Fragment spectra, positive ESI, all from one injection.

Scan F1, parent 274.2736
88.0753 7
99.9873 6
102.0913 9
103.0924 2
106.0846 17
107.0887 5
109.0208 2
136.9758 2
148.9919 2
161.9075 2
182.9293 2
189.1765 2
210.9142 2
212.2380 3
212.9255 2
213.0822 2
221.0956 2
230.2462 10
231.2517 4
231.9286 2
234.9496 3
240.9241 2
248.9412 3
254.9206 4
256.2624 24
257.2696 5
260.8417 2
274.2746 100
Ion formula C16H36NO2+; adduct and structure open. (p = 0.97). RT = 5.2 min.
Ranked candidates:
  Palmitic acid, CCCCCCCCCCCCCCCC(=O)O as [M+NH4]+, p=30%
  Lauryldiethanolamine, CCCCCCCCCCCCN(CCO)CCO as [M+H]+, p=21%
  Methyl pentadecanoate, CCCCCCCCCCCCCCC(=O)OC as [M+NH4]+, p=6%
  something else, p=43%
Peak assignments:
  88.0753: C4H10NO+
  102.0913: C5H12NO+
  212.2380: C14H30N+ (C2H6O2 lost)
  230.2462: C14H32NO+ (C2H4O lost)
  256.2624: C16H34NO+ (H2O lost)
  274.2746: C16H36NO2+ (precursor)

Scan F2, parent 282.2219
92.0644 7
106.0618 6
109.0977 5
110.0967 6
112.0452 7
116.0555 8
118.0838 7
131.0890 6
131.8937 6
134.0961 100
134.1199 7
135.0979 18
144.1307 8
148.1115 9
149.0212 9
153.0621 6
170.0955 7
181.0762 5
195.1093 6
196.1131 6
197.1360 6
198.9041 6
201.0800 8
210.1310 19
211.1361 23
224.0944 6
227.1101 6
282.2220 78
Likely formula C20H27N ([M+H]+, ion C20H28N+). (p = 0.97). RT = 8.3 min.
Ranked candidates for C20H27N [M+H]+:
  DBDPA, CC(C)(C)c1ccc(Nc2ccc(C(C)(C)C)cc2)cc1, p=21%
  N-phenyl-4-(2,4,4-trimethylpentan-2-yl)aniline, CC(C)(C)CC(C)(C)c1ccc(Nc2ccccc2)cc1, p=12%
  something else, p=67%
Peak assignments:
  110.0967: C7H12N+
  134.0961: C9H12N+
  148.1115: C10H14N+
  170.0955: C12H12N+
  196.1131: C14H14N+ (C6H14 lost)
  211.1361: C15H17N+•
  282.2220: C20H28N+ (precursor)

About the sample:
Instrument: maXis
Run type: blank
Method: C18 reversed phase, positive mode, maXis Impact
Data set: Metabolome vs Metagenome Project
